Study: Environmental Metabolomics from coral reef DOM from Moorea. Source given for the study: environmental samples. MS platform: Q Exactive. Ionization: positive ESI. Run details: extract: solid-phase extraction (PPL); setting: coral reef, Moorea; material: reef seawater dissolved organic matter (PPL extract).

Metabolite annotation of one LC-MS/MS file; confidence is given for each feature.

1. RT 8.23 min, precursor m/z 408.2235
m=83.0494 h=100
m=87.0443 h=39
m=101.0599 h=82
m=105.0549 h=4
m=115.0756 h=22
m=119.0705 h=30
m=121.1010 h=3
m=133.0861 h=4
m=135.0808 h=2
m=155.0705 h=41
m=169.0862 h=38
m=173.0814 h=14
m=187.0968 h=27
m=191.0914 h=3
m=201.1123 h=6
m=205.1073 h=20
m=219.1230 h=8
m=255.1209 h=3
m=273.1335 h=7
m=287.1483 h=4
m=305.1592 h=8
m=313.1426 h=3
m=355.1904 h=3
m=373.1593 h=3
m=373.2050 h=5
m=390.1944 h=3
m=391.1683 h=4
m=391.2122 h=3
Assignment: Ion C18H34NO9+, likely [M+NH4]+ of C18H30O9; structure open. Class: Carboxylic acids and derivatives. (p = 1.00).
Annotated peaks: 83.0494 C5H7O+ | 87.0443 C4H7O2+ | 101.0599 C5H9O2+ | 105.0549 C4H9O3+ | 115.0756 C6H11O2+ | 119.0705 C5H11O3+ | 133.0861 C6H13O3+ | 155.0705 C8H11O3+ | 169.0862 C9H13O3+ | 173.0814 C8H13O4+ | 187.0968 C9H15O4+ | 201.1123 C10H17O4+ | 205.1073 C9H17O5+ | 219.1230 C10H19O5+ | 273.1335 C13H21O6+ | 305.1592 C14H25O7+

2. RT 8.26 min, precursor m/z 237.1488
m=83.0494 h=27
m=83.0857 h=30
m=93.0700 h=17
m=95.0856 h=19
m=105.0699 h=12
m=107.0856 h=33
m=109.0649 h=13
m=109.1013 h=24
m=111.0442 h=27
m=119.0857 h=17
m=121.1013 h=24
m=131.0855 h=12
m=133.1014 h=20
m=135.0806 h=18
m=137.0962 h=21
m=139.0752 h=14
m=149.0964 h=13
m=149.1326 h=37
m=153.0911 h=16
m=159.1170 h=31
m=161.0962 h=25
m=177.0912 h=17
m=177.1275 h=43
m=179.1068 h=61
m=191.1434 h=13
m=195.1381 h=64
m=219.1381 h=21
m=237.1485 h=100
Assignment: Ion C14H21O3+, likely [M+H]+ of C14H20O3; structure open. (p = 0.78).
Annotated peaks: 83.0494 C5H7O+ | 83.0857 C6H11+ | 93.0700 C7H9+ | 95.0856 C7H11+ | 105.0699 C8H9+ | 107.0856 C8H11+ | 109.0649 C7H9O+ | 109.1013 C8H13+ | 111.0442 C6H7O2+ | 119.0857 C9H11+ | 121.1013 C9H13+ | 131.0855 C10H11+ | 133.1014 C10H13+ | 135.0806 C9H11O+ | 137.0962 C9H13O+ | 139.0752 C8H11O2+ | 149.0964 C10H13O+ | 149.1326 C11H17+ | 153.0911 C9H13O2+ | 159.1170 C12H15+ | 161.0962 C11H13O+ | 177.0912 C11H13O2+ | 177.1275 C12H17O+ | 179.1068 C11H15O2+ | 191.1434 C13H19O+ | 195.1381 C12H19O2+ | 219.1381 C14H19O2+ | 237.1485 precursor

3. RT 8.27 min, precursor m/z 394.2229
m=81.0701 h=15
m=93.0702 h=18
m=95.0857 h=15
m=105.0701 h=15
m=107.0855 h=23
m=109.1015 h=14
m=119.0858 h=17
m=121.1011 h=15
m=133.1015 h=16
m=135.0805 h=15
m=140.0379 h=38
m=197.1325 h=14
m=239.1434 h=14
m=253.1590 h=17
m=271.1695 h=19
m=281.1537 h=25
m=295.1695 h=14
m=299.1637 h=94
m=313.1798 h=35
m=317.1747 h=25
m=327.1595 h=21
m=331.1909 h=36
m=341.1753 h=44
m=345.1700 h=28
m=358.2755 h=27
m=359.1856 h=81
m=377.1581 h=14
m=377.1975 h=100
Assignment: Ion C21H32NO6+, likely [M+NH4]+ of C21H28O6; structure open. Class: Prenol lipids. (p = 0.98).
Ranked candidates for C21H28O6 [M+NH4]+: picrasin B, COC1=C(C)C2CC(=O)OC3CC4C(C)CC(O)C(=O)C4(C)C(C1=O)C32C, p=12% | 12alpha-Hydroxy-13,18-dehydroparain, C=C1C(O)C(O)C2C3(C)C(=O)C(OC)=CC(C)C3CC3OC(=O)CC1C32C, p=6% | none of these, p=82%
Annotated peaks: 81.0701 C6H9+ | 93.0702 C7H9+ | 95.0857 C7H11+ | 105.0701 C8H9+ | 107.0855 C8H11+ | 109.1015 C8H13+ | 119.0858 C9H11+ | 121.1011 C9H13+ | 133.1015 C10H13+ | 135.0805 C9H11O+ | 197.1325 C15H17+ | 253.1590 C18H21O+ | 271.1695 C18H23O2+ | 281.1537 C19H21O2+ | 295.1695 C20H23O2+ | 299.1637 C19H23O3+ | 313.1798 C20H25O3+ | 317.1747 C19H25O4+ | 327.1595 C20H23O4+ | 331.1909 C20H27O4+ | 341.1753 C21H25O4+ | 345.1700 C20H25O5+ | 359.1856 C21H27O5+ | 377.1975 C21H29O6+

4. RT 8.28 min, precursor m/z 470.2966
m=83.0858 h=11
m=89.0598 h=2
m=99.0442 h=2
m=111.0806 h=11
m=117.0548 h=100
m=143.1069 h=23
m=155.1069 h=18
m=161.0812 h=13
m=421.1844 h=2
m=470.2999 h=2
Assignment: Ion C21H44NO10+, likely [M+NH4]+ of C21H40O10; structure open. (p = 0.98).
Ranked candidates for C21H40O10 [M+NH4]+: COC(=O)CCCCCCOCCOCCOCCOCCOCCOCC(=O)OC (in silico), p=10% | none of these, p=90%
Annotated peaks: 83.0858 C6H11+ | 111.0806 C7H11O+ | 117.0548 C5H9O3+ | 143.1069 C8H15O2+ | 155.1069 C9H15O2+ | 161.0812 C7H13O4+ | 470.2999 precursor

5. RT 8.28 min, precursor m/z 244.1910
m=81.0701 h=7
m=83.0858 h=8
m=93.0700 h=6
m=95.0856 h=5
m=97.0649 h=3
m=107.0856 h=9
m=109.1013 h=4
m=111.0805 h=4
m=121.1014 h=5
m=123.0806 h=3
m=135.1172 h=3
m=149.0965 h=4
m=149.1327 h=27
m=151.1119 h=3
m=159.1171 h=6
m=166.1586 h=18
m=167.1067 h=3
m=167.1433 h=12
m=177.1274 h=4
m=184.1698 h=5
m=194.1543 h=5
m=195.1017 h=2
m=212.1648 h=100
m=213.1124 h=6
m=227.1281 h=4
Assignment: Ion C13H26NO3+, likely [M+H]+ of C13H25NO3; structure open. Class: Fatty Acyls. (p = 0.99).
Annotated peaks: 81.0701 C6H9+ | 83.0858 C6H11+ | 93.0700 C7H9+ | 95.0856 C7H11+ | 107.0856 C8H11+ | 109.1013 C8H13+ | 121.1014 C9H13+ | 149.1327 C11H17+ | 159.1171 C12H15+ | 166.1586 C11H20N+ | 167.1433 C11H19O+ | 177.1274 C12H17O+ | 184.1698 C11H22NO+ | 194.1543 C12H20NO+ | 212.1648 C12H22NO2+

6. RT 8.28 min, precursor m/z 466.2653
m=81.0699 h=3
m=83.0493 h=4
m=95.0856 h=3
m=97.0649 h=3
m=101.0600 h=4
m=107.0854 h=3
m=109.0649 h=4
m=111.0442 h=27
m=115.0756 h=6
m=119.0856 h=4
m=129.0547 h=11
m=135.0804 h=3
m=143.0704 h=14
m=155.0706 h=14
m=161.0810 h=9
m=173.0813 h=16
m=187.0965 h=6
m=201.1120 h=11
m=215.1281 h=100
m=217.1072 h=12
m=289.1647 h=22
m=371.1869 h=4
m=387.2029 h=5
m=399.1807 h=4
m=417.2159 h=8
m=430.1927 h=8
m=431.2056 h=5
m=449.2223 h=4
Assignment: Ion C21H40NO10+, likely [M+NH4]+ of C21H36O10; structure open. Class: Carboxylic acids and derivatives. (p = 0.96).
Annotated peaks: 83.0493 C5H7O+ | 111.0442 C6H7O2+ | 115.0756 C6H11O2+ | 129.0547 C6H9O3+ | 143.0704 C7H11O3+ | 155.0706 C8H11O3+ | 161.0810 C7H13O4+ | 173.0813 C8H13O4+ | 187.0965 C9H15O4+ | 201.1120 C10H17O4+ | 215.1281 C11H19O4+ | 217.1072 C10H17O5+ | 289.1647 C14H25O6+ | 387.2029 C19H31O8+

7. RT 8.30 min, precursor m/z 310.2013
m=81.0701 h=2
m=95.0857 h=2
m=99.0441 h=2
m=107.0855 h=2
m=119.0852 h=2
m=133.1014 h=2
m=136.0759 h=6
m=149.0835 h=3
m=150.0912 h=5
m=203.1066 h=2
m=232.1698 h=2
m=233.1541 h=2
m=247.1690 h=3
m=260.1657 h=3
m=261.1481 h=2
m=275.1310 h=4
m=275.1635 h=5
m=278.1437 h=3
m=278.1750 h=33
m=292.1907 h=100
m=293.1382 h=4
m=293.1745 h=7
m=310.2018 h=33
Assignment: Ion formula C17H28NO4+; adduct and structure open. (p = 1.00).
Annotated peaks: 136.0759 C8H10NO+ | 150.0912 C9H12NO+ | 278.1750 C16H24NO3+ | 292.1907 C17H26NO3+ | 293.1745 C17H25O4+ | 310.2018 precursor

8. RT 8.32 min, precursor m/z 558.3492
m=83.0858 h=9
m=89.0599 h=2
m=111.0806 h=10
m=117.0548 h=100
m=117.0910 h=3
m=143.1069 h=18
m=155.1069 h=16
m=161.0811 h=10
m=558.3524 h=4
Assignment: Ion C25H52NO12+, likely [M+NH4]+ of C25H48O12; structure open. Class: Carboxylic acids and derivatives. (p = 0.97).
Annotated peaks: 83.0858 C6H11+ | 111.0806 C7H11O+ | 117.0548 C5H9O3+ | 143.1069 C8H15O2+ | 155.1069 C9H15O2+ | 161.0811 C7H13O4+ | 558.3524 precursor

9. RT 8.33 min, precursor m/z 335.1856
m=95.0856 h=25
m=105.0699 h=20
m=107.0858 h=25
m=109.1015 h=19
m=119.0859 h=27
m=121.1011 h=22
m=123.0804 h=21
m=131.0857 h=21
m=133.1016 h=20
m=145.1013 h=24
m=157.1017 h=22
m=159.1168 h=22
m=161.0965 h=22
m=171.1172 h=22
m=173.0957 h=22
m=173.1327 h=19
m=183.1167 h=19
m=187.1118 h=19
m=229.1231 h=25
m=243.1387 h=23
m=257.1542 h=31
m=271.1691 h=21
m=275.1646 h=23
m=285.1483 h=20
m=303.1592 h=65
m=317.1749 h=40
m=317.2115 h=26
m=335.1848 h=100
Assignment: Ion formula C19H27O5+; adduct and structure open. (p = 1.00).
Annotated peaks: 95.0856 C7H11+ | 105.0699 C8H9+ | 107.0858 C8H11+ | 109.1015 C8H13+ | 119.0859 C9H11+ | 121.1011 C9H13+ | 123.0804 C8H11O+ | 131.0857 C10H11+ | 133.1016 C10H13+ | 145.1013 C11H13+ | 157.1017 C12H13+ | 159.1168 C12H15+ | 161.0965 C11H13O+ | 171.1172 C13H15+ | 173.0957 C12H13O+ | 173.1327 C13H17+ | 183.1167 C14H15+ | 187.1118 C13H15O+ | 229.1231 C15H17O2+ | 243.1387 C16H19O2+ | 257.1542 C17H21O2+ | 271.1691 C18H23O2+ | 275.1646 C17H23O3+ | 285.1483 C18H21O3+ | 303.1592 C18H23O4+ | 317.1749 C19H25O4+ | 335.1848 precursor

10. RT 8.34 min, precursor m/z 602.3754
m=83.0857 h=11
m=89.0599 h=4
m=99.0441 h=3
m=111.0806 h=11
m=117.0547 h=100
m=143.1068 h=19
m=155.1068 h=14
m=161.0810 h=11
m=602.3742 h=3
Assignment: Ion C27H56NO13+, likely [M+NH4]+ of C27H52O13; structure open. Class: Carboxylic acids and derivatives. (p = 0.98).
Annotated peaks: 83.0857 C6H11+ | 111.0806 C7H11O+ | 117.0547 C5H9O3+ | 143.1068 C8H15O2+ | 155.1068 C9H15O2+ | 161.0810 C7H13O4+ | 602.3742 precursor

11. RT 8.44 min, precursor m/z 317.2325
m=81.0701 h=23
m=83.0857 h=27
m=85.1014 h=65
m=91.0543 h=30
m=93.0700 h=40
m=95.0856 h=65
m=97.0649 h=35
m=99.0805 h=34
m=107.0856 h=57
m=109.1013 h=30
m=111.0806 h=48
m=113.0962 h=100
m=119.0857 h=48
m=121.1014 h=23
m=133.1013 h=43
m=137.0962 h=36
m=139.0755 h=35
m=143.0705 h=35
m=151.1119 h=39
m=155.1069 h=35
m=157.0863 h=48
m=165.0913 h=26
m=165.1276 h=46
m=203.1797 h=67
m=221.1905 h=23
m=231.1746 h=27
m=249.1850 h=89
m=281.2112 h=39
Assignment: Ion C17H33O5+, likely [M+H]+ of C17H32O5; structure open. (p = 0.97).
Annotated peaks: 81.0701 C6H9+ | 83.0857 C6H11+ | 85.1014 C6H13+ | 91.0543 C7H7+ | 93.0700 C7H9+ | 95.0856 C7H11+ | 97.0649 C6H9O+ | 99.0805 C6H11O+ | 107.0856 C8H11+ | 109.1013 C8H13+ | 111.0806 C7H11O+ | 113.0962 C7H13O+ | 119.0857 C9H11+ | 121.1014 C9H13+ | 133.1013 C10H13+ | 137.0962 C9H13O+ | 139.0755 C8H11O2+ | 143.0705 C7H11O3+ | 151.1119 C10H15O+ | 155.1069 C9H15O2+ | 157.0863 C8H13O3+ | 165.0913 C10H13O2+ | 165.1276 C11H17O+ | 203.1797 C15H23+ | 221.1905 C15H25O+ | 231.1746 C16H23O+ | 249.1850 C16H25O2+ | 281.2112 C17H29O3+

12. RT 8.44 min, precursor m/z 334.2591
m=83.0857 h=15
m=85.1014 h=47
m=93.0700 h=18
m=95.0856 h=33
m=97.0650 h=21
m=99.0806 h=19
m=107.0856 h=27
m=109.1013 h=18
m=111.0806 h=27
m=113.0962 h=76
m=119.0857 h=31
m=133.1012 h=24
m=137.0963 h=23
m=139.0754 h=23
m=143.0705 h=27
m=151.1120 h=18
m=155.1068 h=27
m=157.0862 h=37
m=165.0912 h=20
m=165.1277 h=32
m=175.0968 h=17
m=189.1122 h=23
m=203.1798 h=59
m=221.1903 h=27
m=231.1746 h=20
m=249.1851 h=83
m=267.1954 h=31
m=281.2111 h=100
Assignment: Ion C17H36NO5+, likely [M+NH4]+ of C17H32O5; structure open. (p = 0.90).
Annotated peaks: 83.0857 C6H11+ | 85.1014 C6H13+ | 93.0700 C7H9+ | 95.0856 C7H11+ | 97.0650 C6H9O+ | 99.0806 C6H11O+ | 107.0856 C8H11+ | 109.1013 C8H13+ | 111.0806 C7H11O+ | 113.0962 C7H13O+ | 119.0857 C9H11+ | 133.1012 C10H13+ | 137.0963 C9H13O+ | 139.0754 C8H11O2+ | 143.0705 C7H11O3+ | 151.1120 C10H15O+ | 155.1068 C9H15O2+ | 157.0862 C8H13O3+ | 165.0912 C10H13O2+ | 165.1277 C11H17O+ | 175.0968 C8H15O4+ | 189.1122 C9H17O4+ | 203.1798 C15H23+ | 221.1903 C15H25O+ | 231.1746 C16H23O+ | 249.1851 C16H25O2+ | 267.1954 C16H27O3+ | 281.2111 C17H29O3+

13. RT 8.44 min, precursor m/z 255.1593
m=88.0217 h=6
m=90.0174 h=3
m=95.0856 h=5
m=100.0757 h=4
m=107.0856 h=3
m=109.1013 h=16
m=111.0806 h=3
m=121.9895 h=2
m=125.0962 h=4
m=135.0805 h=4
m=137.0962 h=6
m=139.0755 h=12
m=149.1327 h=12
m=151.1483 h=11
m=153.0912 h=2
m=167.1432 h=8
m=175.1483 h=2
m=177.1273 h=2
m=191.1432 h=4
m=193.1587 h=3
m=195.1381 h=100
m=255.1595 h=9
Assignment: Ion formula C14H23O4+; adduct and structure open. (p = 0.99).
Annotated peaks: 95.0856 C7H11+ | 109.1013 C8H13+ | 125.0962 C8H13O+ | 135.0805 C9H11O+ | 137.0962 C9H13O+ | 139.0755 C8H11O2+ | 149.1327 C11H17+ | 151.1483 C11H19+ | 167.1432 C11H19O+ | 195.1381 C12H19O2+ | 255.1595 precursor

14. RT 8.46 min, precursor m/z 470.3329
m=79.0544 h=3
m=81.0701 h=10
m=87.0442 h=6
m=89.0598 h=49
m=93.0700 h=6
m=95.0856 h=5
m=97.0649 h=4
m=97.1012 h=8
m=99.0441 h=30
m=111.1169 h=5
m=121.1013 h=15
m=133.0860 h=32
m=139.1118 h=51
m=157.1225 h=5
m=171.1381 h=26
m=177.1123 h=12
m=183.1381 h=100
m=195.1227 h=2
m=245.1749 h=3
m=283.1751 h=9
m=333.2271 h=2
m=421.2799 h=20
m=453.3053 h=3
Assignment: Ion C22H48NO9+, likely [M+NH4]+ of C22H44O9; structure open. Class: Fatty Acyls. (p = 1.00).
Annotated peaks: 81.0701 C6H9+ | 87.0442 C4H7O2+ | 89.0598 C4H9O2+ | 93.0700 C7H9+ | 95.0856 C7H11+ | 97.0649 C6H9O+ | 97.1012 C7H13+ | 99.0441 C5H7O2+ | 111.1169 C8H15+ | 121.1013 C9H13+ | 133.0860 C6H13O3+ | 139.1118 C9H15O+ | 157.1225 C9H17O2+ | 171.1381 C10H19O2+ | 177.1123 C8H17O4+ | 183.1381 C11H19O2+ | 283.1751 C12H27O7+ | 421.2799 C21H41O8+

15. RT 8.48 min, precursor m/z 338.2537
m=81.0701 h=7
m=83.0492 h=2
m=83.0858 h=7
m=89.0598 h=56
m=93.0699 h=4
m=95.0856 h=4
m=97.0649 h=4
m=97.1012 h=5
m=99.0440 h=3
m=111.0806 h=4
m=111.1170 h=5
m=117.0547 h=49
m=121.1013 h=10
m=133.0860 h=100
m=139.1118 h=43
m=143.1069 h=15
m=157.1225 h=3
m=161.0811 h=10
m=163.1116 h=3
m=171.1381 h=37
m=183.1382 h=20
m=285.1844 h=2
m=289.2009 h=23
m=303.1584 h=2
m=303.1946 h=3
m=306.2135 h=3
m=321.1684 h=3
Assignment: Ion C16H36NO6+, likely [M+NH4]+ of C16H32O6; structure open. Class: Fatty Acyls. (p = 0.95).
Annotated peaks: 81.0701 C6H9+ | 83.0858 C6H11+ | 89.0598 C4H9O2+ | 93.0699 C7H9+ | 97.1012 C7H13+ | 111.1170 C8H15+ | 117.0547 C5H9O3+ | 121.1013 C9H13+ | 133.0860 C6H13O3+ | 139.1118 C9H15O+ | 143.1069 C8H15O2+ | 161.0811 C7H13O4+ | 171.1381 C10H19O2+ | 183.1382 C11H19O2+ | 289.2009 C15H29O5+

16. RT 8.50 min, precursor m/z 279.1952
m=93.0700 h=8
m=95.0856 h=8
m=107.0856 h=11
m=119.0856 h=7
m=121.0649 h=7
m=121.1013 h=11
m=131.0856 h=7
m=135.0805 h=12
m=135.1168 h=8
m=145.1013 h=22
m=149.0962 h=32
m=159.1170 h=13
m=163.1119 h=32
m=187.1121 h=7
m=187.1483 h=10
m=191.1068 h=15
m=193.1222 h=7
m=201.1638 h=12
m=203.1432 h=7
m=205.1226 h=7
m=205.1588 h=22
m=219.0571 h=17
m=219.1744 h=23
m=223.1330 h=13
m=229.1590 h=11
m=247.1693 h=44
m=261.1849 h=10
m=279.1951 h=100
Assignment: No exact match. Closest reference: Methyl jasmonate, CCC=CCC1C(=O)CCC1CC(=O)OC ([M+H]+ 225.1485), shifted by +54.0470 (+C4H6). (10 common, 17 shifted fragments) So [M+H]+ of C17H26O3. The formula is firmer than the structure.
Annotated peaks: 93.0700 C7H9+ | 95.0856 C7H11+ | 107.0856 C8H11+ | 119.0856 C9H11+ | 121.1013 C9H13+ | 131.0856 C10H11+ | 135.1168 C10H15+ | 145.1013 C11H13+ | 149.0962 C10H13O+ | 159.1170 C12H15+ | 163.1119 C11H15O+ | 187.1483 C14H19+ | 191.1068 C12H15O2+ | 193.1222 C12H17O2+ | 201.1638 C15H21+ | 203.1432 C14H19O+ | 205.1226 C13H17O2+ | 205.1588 C14H21O+ | 219.1744 C15H23O+ | 223.1330 C13H19O3+ | 229.1590 C16H21O+ | 247.1693 C16H23O2+ | 261.1849 C17H25O2+ | 279.1951 precursor

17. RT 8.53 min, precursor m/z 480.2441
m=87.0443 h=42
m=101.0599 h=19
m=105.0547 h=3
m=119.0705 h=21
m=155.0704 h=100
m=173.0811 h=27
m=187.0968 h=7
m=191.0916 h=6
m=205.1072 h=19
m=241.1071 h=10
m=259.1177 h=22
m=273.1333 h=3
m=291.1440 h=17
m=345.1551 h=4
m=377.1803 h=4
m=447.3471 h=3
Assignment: Ion C21H38NO11+, likely [M+NH4]+ of C21H34O11; structure open. Class: Carboxylic acids and derivatives. (p = 0.99).
Ranked candidates for C21H34O11 [M+NH4]+: COC(=O)CC(C)OC(=O)CC(C)OC(=O)CC(C)OC(=O)CC(C)OC(=O)CC(C)O (in silico), p=18% | none of these, p=82%
Annotated peaks: 87.0443 C4H7O2+ | 101.0599 C5H9O2+ | 119.0705 C5H11O3+ | 155.0704 C8H11O3+ | 173.0811 C8H13O4+ | 187.0968 C9H15O4+ | 191.0916 C8H15O5+ | 205.1072 C9H17O5+ | 241.1071 C12H17O5+ | 259.1177 C12H19O6+ | 291.1440 C13H23O7+ | 377.1803 C17H29O9+

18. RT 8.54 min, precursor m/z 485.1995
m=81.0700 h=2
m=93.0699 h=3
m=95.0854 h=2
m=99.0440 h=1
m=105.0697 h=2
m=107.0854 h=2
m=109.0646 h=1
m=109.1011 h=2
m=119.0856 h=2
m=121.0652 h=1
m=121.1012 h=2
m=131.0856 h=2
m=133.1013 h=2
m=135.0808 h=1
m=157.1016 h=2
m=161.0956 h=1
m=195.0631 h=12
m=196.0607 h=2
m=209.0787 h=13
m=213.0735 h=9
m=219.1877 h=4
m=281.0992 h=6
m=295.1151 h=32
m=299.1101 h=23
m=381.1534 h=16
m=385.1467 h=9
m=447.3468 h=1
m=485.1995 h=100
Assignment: Ion C21H34NaO11+, likely [M+Na]+ of C21H34O11; structure open. Class: Carboxylic acids and derivatives. (p = 0.96).
Ranked candidates for C21H34O11 [M+Na]+: COC(=O)CC(C)OC(=O)CC(C)OC(=O)CC(C)OC(=O)CC(C)OC(=O)CC(C)O (in silico), p=23% | none of these, p=77%
Annotated peaks: 81.0700 C6H9+ | 93.0699 C7H9+ | 95.0854 C7H11+ | 105.0697 C8H9+ | 107.0854 C8H11+ | 109.1011 C8H13+ | 119.0856 C9H11+ | 121.1012 C9H13+ | 131.0856 C10H11+ | 133.1013 C10H13+ | 157.1016 C12H13+ | 195.0631 C8H12NaO4+ | 209.0787 C9H14NaO4+ | 213.0735 C8H14NaO5+ | 281.0992 C12H18NaO6+ | 295.1151 C13H20NaO6+ | 299.1101 C12H20NaO7+ | 381.1534 C17H26NaO8+ | 385.1467 C16H26NaO9+ | 485.1995 precursor

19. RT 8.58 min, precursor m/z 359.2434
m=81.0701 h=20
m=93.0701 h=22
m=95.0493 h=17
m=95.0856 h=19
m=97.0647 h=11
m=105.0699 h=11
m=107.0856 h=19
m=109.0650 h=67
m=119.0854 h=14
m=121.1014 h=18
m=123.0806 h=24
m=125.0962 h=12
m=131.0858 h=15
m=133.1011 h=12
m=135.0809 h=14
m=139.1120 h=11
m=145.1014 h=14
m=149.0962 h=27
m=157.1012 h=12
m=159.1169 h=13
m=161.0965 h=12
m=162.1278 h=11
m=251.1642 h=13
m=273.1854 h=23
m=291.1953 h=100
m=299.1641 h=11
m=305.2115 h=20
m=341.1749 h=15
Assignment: Ion C19H35O6+, likely [M+H]+ of C19H34O6; structure open. Class: Fatty Acyls. (p = 0.94).
Annotated peaks: 81.0701 C6H9+ | 93.0701 C7H9+ | 95.0493 C6H7O+ | 95.0856 C7H11+ | 97.0647 C6H9O+ | 105.0699 C8H9+ | 107.0856 C8H11+ | 109.0650 C7H9O+ | 119.0854 C9H11+ | 121.1014 C9H13+ | 123.0806 C8H11O+ | 125.0962 C8H13O+ | 131.0858 C10H11+ | 133.1011 C10H13+ | 135.0809 C9H11O+ | 139.1120 C9H15O+ | 145.1014 C11H13+ | 149.0962 C10H13O+ | 157.1012 C12H13+ | 159.1169 C12H15+ | 161.0965 C11H13O+ | 273.1854 C18H25O2+ | 291.1953 C18H27O3+ | 305.2115 C19H29O3+

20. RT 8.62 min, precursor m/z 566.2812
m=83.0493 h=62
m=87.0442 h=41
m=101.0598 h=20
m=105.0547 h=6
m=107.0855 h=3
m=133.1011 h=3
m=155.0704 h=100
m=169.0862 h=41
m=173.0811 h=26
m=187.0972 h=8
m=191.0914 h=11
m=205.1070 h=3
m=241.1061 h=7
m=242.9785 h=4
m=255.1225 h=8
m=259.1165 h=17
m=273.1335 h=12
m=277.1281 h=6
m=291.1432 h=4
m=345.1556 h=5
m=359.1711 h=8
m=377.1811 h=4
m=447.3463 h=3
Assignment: Ion C25H44NO13+, likely [M+NH4]+ of C25H40O13; structure open. Class: Carboxylic acids and derivatives. (p = 1.00).
Annotated peaks: 83.0493 C5H7O+ | 87.0442 C4H7O2+ | 101.0598 C5H9O2+ | 105.0547 C4H9O3+ | 155.0704 C8H11O3+ | 169.0862 C9H13O3+ | 173.0811 C8H13O4+ | 187.0972 C9H15O4+ | 191.0914 C8H15O5+ | 255.1225 C13H19O5+ | 273.1335 C13H21O6+ | 277.1281 C12H21O7+ | 345.1556 C16H25O8+ | 359.1711 C17H27O8+ | 377.1811 C17H29O9+

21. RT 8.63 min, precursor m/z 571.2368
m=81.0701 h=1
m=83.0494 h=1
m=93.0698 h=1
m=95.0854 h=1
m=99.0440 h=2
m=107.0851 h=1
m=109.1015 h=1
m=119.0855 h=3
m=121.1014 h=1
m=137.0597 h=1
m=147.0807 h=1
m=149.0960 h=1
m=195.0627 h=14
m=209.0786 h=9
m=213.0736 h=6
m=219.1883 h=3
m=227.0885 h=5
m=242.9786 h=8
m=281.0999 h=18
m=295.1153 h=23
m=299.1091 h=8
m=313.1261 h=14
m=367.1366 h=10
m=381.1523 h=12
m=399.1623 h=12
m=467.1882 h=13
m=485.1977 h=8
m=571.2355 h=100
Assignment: Ion C25H40NaO13+, likely [M+Na]+ of C25H40O13; structure open. Class: Carboxylic acids and derivatives. (p = 0.98).
Ranked candidates for C25H40O13 [M+Na]+: COC(=O)CC(C)OC(=O)CC(C)OC(=O)CC(C)OC(=O)CC(C)OC(=O)CC(C)OC(=O)CC(C)O (in silico), p=8% | CCC(O)C(=O)OC(CC)C(=O)OC(CC)C(=O)OC(CC)C(=O)OC(CC)C(=O)OC(CC)C(=O)OC, p=5% | none of these, p=87%
Annotated peaks: 81.0701 C6H9+ | 83.0494 C5H7O+ | 93.0698 C7H9+ | 95.0854 C7H11+ | 99.0440 C5H7O2+ | 107.0851 C8H11+ | 109.1015 C8H13+ | 119.0855 C9H11+ | 121.1014 C9H13+ | 137.0597 C8H9O2+ | 147.0807 C10H11O+ | 149.0960 C10H13O+ | 195.0627 C8H12NaO4+ | 209.0786 C9H14NaO4+ | 213.0736 C8H14NaO5+ | 227.0885 C9H16NaO5+ | 281.0999 C12H18NaO6+ | 295.1153 C13H20NaO6+ | 313.1261 C13H22NaO7+ | 367.1366 C16H24NaO8+ | 381.1523 C17H26NaO8+ | 399.1623 C17H28NaO9+ | 467.1882 C21H32NaO10+ | 571.2355 precursor

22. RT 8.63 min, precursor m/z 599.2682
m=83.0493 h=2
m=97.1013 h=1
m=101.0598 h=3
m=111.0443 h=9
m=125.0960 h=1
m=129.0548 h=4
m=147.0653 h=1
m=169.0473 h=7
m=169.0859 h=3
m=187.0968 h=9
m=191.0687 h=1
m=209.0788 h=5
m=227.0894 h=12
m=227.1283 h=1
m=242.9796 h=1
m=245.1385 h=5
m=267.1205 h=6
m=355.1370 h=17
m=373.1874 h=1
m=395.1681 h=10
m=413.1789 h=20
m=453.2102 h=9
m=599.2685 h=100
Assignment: Ion C27H44NaO13+, likely [M+Na]+ of C27H44O13; structure open. Class: Carboxylic acids and derivatives. (p = 0.99).
Annotated peaks: 83.0493 C5H7O+ | 97.1013 C7H13+ | 101.0598 C5H9O2+ | 111.0443 C6H7O2+ | 125.0960 C8H13O+ | 129.0548 C6H9O3+ | 147.0653 C6H11O4+ | 169.0473 C6H10NaO4+ | 169.0859 C9H13O3+ | 187.0968 C9H15O4+ | 191.0687 C9H12NaO3+ | 209.0788 C9H14NaO4+ | 227.0894 C9H16NaO5+ | 227.1283 C12H19O4+ | 245.1385 C12H21O5+ | 267.1205 C12H20NaO5+ | 355.1370 C15H24NaO8+ | 395.1681 C18H28NaO8+ | 413.1789 C18H30NaO9+ | 453.2102 C21H34NaO9+ | 599.2685 precursor
